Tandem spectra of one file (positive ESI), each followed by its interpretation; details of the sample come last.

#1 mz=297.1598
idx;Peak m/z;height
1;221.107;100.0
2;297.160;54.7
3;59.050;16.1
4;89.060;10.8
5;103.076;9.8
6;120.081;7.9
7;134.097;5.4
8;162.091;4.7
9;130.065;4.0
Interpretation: C18H21N2O2+; most likely C18H20N2O2 as [M+H]+. No structure assigned. Confidence 0.74. Eluted at 2.8 min.
Fragment ions: 59.050 C3H7O+; 103.076 C5H11O2+; 120.081 C8H10N+; 130.065 C9H8N+; 134.097 C9H12N+; 162.091 C10H12NO+; 221.107 C15H13N2+; 297.160 C18H21N2O2+ precursor

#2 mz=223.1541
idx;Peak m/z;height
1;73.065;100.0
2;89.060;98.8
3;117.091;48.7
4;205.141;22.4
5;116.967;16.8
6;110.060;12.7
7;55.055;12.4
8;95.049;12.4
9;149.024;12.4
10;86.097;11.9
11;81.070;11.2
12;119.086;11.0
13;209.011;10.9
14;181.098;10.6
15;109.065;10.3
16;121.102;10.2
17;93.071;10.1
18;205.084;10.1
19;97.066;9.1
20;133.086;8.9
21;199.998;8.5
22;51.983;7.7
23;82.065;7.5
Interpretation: Level 4: C10H22O5 | [M+H]+. Eluted at 2.7 min.
Fragment ions: 55.055 C4H7+; 73.065 C4H9O+; 81.070 C6H9+; 89.060 C4H9O2+; 93.071 C7H9+; 95.049 C6H7O+; 97.066 C6H9O+; 109.065 C7H9O+; 117.091 C6H13O2+; 119.086 C9H11+; 121.102 C9H13+; 133.086 C6H13O3+

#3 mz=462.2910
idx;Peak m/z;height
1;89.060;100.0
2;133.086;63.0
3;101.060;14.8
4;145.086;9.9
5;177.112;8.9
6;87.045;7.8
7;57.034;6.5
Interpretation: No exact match. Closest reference: undecaethylene glycol, OCCOCCOCCOCCOCCOCCOCCOCCOCCOCCOCCO ([M+NH4]+ 520.3328), shifted by -58.0419 (-C3H6O). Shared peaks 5, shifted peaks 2. Ion C19H44NO11+, neutral C19H40O11. The scaffold is a hypothesis. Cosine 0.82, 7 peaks. Eluted at 2.9 min.
Fragment ions: 87.045 C4H7O2+; 89.060 C4H9O2+; 133.086 C6H13O3+; 177.112 C8H17O4+

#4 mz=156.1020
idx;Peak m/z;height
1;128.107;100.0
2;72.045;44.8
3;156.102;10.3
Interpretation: Ion formula C8H14NO2+; adduct and structure open. Confidence 1.00. Eluted at 2.6 min.
Fragment ions: 72.045 C3H6NO+; 128.107 C7H14NO+; 156.102 C8H14NO2+ precursor

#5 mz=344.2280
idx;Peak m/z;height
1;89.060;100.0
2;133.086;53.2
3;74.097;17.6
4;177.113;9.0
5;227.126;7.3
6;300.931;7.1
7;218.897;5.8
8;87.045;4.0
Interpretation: heptaethylene glycol, OCCOCCOCCOCCOCCOCCOCCO; C14H30O8, [M+NH4]+. No standard was run. Confidence 0.92. Eluted at 2.7 min.
Fragment ions: 87.045 C4H7O2+; 89.060 C4H9O2+ (*CCOCCO); 133.086 C6H13O3+ (*CCOCCOCCO); 177.113 C8H17O4+ (*CCOCCOCCOCCO)
Structure candidates for C14H30O8 [M+NH4]+, most likely first: 0.92 heptaethylene glycol, OCCOCCOCCOCCOCCOCCOCCO; 0.08 something else

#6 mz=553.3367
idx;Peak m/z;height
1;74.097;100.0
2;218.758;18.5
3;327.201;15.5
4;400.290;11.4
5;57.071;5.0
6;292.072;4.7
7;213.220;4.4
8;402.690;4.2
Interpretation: Unassigned. Eluted at 2.7 min.

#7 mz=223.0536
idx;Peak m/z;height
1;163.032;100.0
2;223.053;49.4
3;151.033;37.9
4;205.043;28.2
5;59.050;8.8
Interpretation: C10H11N2O2S+; most likely C10H10N2O2S as [M+H]+. No structure assigned. Confidence 0.99. Eluted at 2.9 min.
Fragment ions: 59.050 C3H7O+; 151.033 C7H7N2S+; 163.032 C8H7N2S+; 205.043 C10H9N2OS+; 223.053 C10H11N2O2S+ precursor
Structure candidates for C10H10N2O2S [M+H]+, most likely first: 0.43 3-(1,3-benzothiazol-2-ylamino)propanoic acid, O=C(O)CCNc1nc2ccccc2s1; 0.57 something else

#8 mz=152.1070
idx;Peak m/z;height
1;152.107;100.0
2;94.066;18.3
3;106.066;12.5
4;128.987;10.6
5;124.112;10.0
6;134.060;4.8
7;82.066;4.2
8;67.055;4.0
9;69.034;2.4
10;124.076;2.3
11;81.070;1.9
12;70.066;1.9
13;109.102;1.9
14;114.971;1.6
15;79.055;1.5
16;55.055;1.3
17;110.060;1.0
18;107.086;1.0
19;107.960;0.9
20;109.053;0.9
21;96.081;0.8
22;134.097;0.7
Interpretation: Ion formula C9H14NO+; adduct and structure open. Confidence 0.98. Eluted at 2.8 min.
Fragment ions: 55.055 C4H7+; 67.055 C5H7+; 69.034 C4H5O+; 70.066 C4H8N+; 79.055 C6H7+; 81.070 C6H9+; 82.066 C5H8N+; 94.066 C6H8N+; 96.081 C6H10N+; 106.066 C7H8N+; 107.086 C8H11+; 109.102 C8H13+; 110.060 C6H8NO+; 124.076 C7H10NO+; 124.112 C8H14N+; 134.097 C9H12N+; 152.107 C9H14NO+ precursor

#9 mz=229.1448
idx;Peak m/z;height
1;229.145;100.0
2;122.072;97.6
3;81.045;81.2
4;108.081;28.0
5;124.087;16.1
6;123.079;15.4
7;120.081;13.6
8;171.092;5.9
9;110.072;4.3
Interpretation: C13H17N4+; most likely C13H16N4 as [M+H]+. No structure assigned. Confidence 0.87. Eluted at 2.9 min.
Fragment ions: 81.045 C4H5N2+; 108.081 C7H10N+; 110.072 C5H8N3+; 120.081 C8H10N+; 122.072 C6H8N3+; 123.079 C6H9N3+•; 124.087 C6H10N3+; 171.092 C11H11N2+; 229.145 C13H17N4+ precursor
Structure candidates for C13H16N4 [M+H]+, most likely first: 0.08 Cc1ncc(CN(C)c2ccccc2)c(N)n1 (in silico); 0.03 2-methyl-5-[(2-methylanilino)methyl]pyrimidin-4-amine, Cc1ncc(CNc2ccccc2C)c(N)n1; 0.89 something else

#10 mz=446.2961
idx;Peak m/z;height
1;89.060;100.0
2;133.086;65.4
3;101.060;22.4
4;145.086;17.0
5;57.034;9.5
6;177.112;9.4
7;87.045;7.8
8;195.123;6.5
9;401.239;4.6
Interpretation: C19H44NO10+; most likely C19H40O10 as [M+NH4]+. No structure assigned. Confidence 0.96. Eluted at 2.6 min.
Fragment ions: 57.034 C3H5O+; 87.045 C4H7O2+; 89.060 C4H9O2+; 101.060 C5H9O2+; 133.086 C6H13O3+; 145.086 C7H13O3+; 177.112 C8H17O4+; 195.123 C8H19O5+; 401.239 C17H37O10+

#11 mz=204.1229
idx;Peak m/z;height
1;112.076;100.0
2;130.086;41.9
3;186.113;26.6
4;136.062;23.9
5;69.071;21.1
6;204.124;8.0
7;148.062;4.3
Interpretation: Ion formula C9H18NO4+; adduct and structure open. Confidence 1.00. Eluted at 2.9 min.
Fragment ions: 69.071 C5H9+; 112.076 C6H10NO+; 130.086 C6H12NO2+; 148.062 C5H10NO4+; 186.113 C9H16NO3+; 204.124 C9H18NO4+ precursor

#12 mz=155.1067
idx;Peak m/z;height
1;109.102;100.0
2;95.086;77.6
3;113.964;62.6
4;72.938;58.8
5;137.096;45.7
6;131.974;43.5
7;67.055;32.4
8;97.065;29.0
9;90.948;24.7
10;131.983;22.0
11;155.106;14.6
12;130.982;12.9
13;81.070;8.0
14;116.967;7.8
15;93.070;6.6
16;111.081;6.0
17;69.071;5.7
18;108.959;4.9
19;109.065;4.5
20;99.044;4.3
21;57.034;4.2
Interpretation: Ion formula C9H15O2+; adduct and structure open. Confidence 1.00. Eluted at 2.8 min.
Fragment ions: 57.034 C3H5O+; 67.055 C5H7+; 69.071 C5H9+; 81.070 C6H9+; 93.070 C7H9+; 95.086 C7H11+; 97.065 C6H9O+; 99.044 C5H7O2+; 109.065 C7H9O+; 109.102 C8H13+; 111.081 C7H11O+; 137.096 C9H13O+; 155.106 C9H15O2+ precursor
Structure candidates, most likely first: 0.09 5-pentyl-3H-furan-2-one, CCCCCC1=CCC(=O)O1 as [M+H]+; 0.06 4-oxononanoic acid, CCCCCC(=O)CCC(=O)O as [M+H-H2O]+; 0.85 something else

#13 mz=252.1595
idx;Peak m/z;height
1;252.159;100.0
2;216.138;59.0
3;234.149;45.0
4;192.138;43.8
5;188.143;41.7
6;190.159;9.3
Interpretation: C14H22NO3+; most likely C14H21NO3 as [M+H]+. No structure assigned. Confidence 0.97. Eluted at 2.7 min.
Fragment ions: 188.143 C13H18N+; 190.159 C13H20N+; 192.138 C12H18NO+; 216.138 C14H18NO+; 234.149 C14H20NO2+; 252.159 C14H22NO3+ precursor

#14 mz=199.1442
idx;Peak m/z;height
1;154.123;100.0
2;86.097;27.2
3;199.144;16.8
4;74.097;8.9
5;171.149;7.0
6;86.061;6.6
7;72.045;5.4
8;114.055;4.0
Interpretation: Ion formula C10H19N2O2+; adduct and structure open. Confidence 0.99. Eluted at 2.9 min.
Fragment ions: 72.045 C3H6NO+; 74.097 C4H12N+; 86.061 C4H8NO+; 86.097 C5H12N+; 114.055 C5H8NO2+; 154.123 C9H16NO+; 171.149 C9H19N2O+; 199.144 C10H19N2O2+ precursor

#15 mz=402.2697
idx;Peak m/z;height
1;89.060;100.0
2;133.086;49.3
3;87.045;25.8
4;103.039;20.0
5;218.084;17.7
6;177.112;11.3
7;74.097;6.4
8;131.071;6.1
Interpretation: C17H40NO9+; most likely C17H36O9 as [M+NH4]+. No structure assigned. Likely class: Organooxygen compounds. Confidence 0.97. Eluted at 2.8 min.
Fragment ions: 87.045 C4H7O2+; 89.060 C4H9O2+; 103.039 C4H7O3+; 131.071 C6H11O3+; 133.086 C6H13O3+; 177.112 C8H17O4+
Structure candidates for C17H36O9 [M+NH4]+, most likely first: 0.23 COCCOCCOCCOCCOCCOCCOCCOCCO; 0.06 OCCOCCOCCOCCCOCCOCCOCCOCCO (in silico); 0.03 OCCOCCOCCCOCCOCCOCCOCCOCCO (in silico); 0.68 something else

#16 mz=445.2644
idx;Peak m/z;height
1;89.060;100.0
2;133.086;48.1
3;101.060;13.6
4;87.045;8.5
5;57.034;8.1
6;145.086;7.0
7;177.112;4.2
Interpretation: C19H41O11+; most likely C19H40O11 as [M+H]+. No structure assigned. Confidence 0.98. Eluted at 2.9 min.
Fragment ions: 57.034 C3H5O+; 87.045 C4H7O2+; 89.060 C4H9O2+; 101.060 C5H9O2+; 133.086 C6H13O3+; 145.086 C7H13O3+; 177.112 C8H17O4+

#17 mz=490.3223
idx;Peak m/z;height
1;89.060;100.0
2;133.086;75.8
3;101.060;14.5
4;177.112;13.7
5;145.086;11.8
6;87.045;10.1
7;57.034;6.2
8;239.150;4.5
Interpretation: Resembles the [M+NH4]+ spectrum of undecaethylene glycol (OCCOCCOCCOCCOCCOCCOCCOCCOCCOCCOCCO, m/z 520.3328); the precursor differs by -CH2O. 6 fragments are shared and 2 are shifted. That gives C21H44O11 ([M+NH4]+). The formula is firmer than the structure. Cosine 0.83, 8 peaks. Eluted at 2.9 min.
Fragment ions: 57.034 C3H5O+; 87.045 C4H7O2+; 89.060 C4H9O2+; 101.060 C5H9O2+; 133.086 C6H13O3+; 145.086 C7H13O3+; 177.112 C8H17O4+

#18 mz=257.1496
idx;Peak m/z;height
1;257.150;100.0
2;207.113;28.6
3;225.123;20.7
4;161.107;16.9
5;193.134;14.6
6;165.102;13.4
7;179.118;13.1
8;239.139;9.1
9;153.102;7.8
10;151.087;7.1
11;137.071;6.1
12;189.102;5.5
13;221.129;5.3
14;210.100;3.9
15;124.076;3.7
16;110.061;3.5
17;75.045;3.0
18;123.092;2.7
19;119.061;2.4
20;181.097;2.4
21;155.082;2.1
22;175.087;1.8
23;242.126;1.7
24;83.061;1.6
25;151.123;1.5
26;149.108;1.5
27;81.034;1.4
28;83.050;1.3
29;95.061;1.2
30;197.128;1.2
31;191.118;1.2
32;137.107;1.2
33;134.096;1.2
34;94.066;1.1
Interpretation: C12H21N2O4+; most likely C12H20N2O4 as [M+H]+. No structure assigned. Confidence 0.99. Eluted at 2.8 min.
Fragment ions: 75.045 C3H7O2+; 81.034 C5H5O+; 83.050 C5H7O+; 83.061 C4H7N2+; 94.066 C6H8N+; 95.061 C5H7N2+; 110.061 C6H8NO+; 119.061 C7H7N2+; 123.092 C7H11N2+; 124.076 C7H10NO+; 134.096 C9H12N+; 137.071 C7H9N2O+; 137.107 C8H13N2+; 149.108 C9H13N2+; 151.087 C8H11N2O+; 151.123 C9H15N2+; 153.102 C8H13N2O+; 155.082 C7H11N2O2+; 161.107 C10H13N2+; 165.102 C9H13N2O+; 175.087 C10H11N2O+; 179.118 C10H15N2O+; 181.097 C9H13N2O2+; 189.102 C11H13N2O+; 191.118 C11H15N2O+; 193.134 C11H17N2O+; 197.128 C10H17N2O2+; 207.113 C11H15N2O2+; 210.100 C10H14N2O3+•; 221.129 C12H17N2O2+; 225.123 C11H17N2O3+; 239.139 C12H19N2O3+; 257.150 C12H21N2O4+ precursor

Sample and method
Acquired on: Q Exactive HF
Preparation in this study: Culture supernatant extracted by solid phase extraction (PPL); untargeted LC-MS/MS on Q Exactive HF.
This injection: extract: solid phase extraction (PPL); material: culture supernatant
Study: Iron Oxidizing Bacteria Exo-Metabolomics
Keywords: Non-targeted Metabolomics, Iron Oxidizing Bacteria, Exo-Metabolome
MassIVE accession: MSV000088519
